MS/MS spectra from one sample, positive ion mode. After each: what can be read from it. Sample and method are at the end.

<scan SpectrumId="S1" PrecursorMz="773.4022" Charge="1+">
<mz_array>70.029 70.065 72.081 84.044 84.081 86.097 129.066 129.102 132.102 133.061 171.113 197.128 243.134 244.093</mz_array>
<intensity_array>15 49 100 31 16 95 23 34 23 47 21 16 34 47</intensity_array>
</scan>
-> Ion formula C33H57N8O13+; adduct and structure open. (p = 0.92). RT = 240 s

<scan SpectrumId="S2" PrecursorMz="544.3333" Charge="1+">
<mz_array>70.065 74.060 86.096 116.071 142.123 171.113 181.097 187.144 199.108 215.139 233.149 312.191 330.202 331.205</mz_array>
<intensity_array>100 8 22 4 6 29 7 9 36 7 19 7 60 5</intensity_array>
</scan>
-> Main product ions: 330.202 C15H28N3O5+, 199.108 C9H15N2O3+, 70.065 C4H8N+. Likely formula C25H45N5O8 ([M+H]+, ion C25H46N5O8+). Likely class: Polypeptides. (p = 0.97). RT = 238 s

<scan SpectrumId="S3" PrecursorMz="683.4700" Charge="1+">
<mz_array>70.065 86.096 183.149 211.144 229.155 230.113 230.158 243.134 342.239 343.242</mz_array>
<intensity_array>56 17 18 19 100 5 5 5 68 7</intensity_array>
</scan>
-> Ion formula C34H63N6O8+; adduct and structure open. (p = 0.99). RT = 240 s

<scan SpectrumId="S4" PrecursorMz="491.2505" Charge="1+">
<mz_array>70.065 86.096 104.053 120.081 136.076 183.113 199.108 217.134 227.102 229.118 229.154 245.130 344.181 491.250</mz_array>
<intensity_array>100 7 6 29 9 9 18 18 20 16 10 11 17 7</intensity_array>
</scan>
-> Likely formula C24H34N4O7 ([M+H]+, ion C24H35N4O7+). (p = 0.99). RT = 243 s.
Possible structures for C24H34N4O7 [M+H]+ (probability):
- CC(C)C(NC(=O)C(CCC(=O)O)NC(=O)C1CCCN1C(=O)C(N)Cc1ccccc1)C(=O)O (in silico): 0.23
- something else: 0.77

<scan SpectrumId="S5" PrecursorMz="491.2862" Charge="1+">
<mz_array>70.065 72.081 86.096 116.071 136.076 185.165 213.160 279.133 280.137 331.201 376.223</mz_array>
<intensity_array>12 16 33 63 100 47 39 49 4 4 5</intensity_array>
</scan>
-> Main product ions: 279.133 C14H19N2O4+, 185.165 C10H21N2O+, 136.076 C8H10NO+, 116.071 C5H10NO2+. Likely formula C25H38N4O6 ([M+H]+, ion C25H39N4O6+). (p = 1.00). RT = 238 s.
Possible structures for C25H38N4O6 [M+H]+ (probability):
- CC(C)CC(N)C(=O)NC(C(=O)NC(Cc1ccc(O)cc1)C(=O)N1CCCC1C(=O)O)C(C)C (in silico): 0.08
- CCC(C)C(N)C(=O)NC(C(=O)NC(Cc1ccc(O)cc1)C(=O)N1CCCC1C(=O)O)C(C)C (in silico): 0.03
- something else: 0.89

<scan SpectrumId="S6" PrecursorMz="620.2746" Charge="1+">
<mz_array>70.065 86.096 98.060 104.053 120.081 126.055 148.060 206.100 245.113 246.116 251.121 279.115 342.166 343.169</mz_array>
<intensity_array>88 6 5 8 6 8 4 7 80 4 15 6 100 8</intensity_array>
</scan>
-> Likely formula C29H41N5O8S ([M+H]+, ion C29H42N5O8S+). Likely class: Polypeptides. (p = 1.00). RT = 244 s.
Possible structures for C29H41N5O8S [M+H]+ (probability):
- CSCCC(N)C(=O)NC(Cc1ccccc1)C(=O)N1CCCC1C(=O)N1CCCC1C(=O)NC(CCC(=O)O)C(=O)O (in silico): 0.22
- something else: 0.78

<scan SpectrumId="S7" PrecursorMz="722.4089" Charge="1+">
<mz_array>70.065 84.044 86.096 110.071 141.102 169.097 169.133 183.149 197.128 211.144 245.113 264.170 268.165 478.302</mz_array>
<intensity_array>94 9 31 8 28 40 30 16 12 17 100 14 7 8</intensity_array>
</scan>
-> Fragments: 245.113 C10H17N2O5+, 169.097 C8H13N2O2+, 86.096 C5H12N+, 70.065 C4H8N+. Likely formula C34H55N7O10 ([M+H]+, ion C34H56N7O10+). (p = 0.92). RT = 243 s.
Possible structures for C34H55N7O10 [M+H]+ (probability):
- CC(C)CC(NC(=O)C1CCCN1C(=O)C(C)N)C(=O)N1CCCC1C(=O)NC(C(=O)N1CCCC1C(=O)NC(CCC(=O)O)C(=O)O)C(C)C (in silico): 0.17
- something else: 0.83

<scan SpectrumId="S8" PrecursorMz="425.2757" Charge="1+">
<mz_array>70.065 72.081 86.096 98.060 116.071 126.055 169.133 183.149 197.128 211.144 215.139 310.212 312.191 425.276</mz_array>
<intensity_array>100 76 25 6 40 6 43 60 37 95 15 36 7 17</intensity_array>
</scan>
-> Likely formula C21H36N4O5 ([M+H]+, ion C21H37N4O5+). (p = 1.00). RT = 238 s.
Possible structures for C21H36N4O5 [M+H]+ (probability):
- CC(C)CC(N)C(=O)N1CCCC1C(=O)NC(C(=O)N1CCCC1C(=O)O)C(C)C (in silico): 0.11
- CCC(C)C(N)C(=O)N1CCCC1C(=O)NC(C(=O)N1CCCC1C(=O)O)C(C)C (in silico): 0.03
- something else: 0.86

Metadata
Source given for the study: food fermentation metagenome
MS platform: Q Exactive
Preparation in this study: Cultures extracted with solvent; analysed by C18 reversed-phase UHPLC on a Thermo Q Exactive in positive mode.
Method: C18 RP-UHPLC positive, Q Exactive
Data set: cheese cultures - Jan 2018
Tags: cheese, bacteria, fungi, untargeted
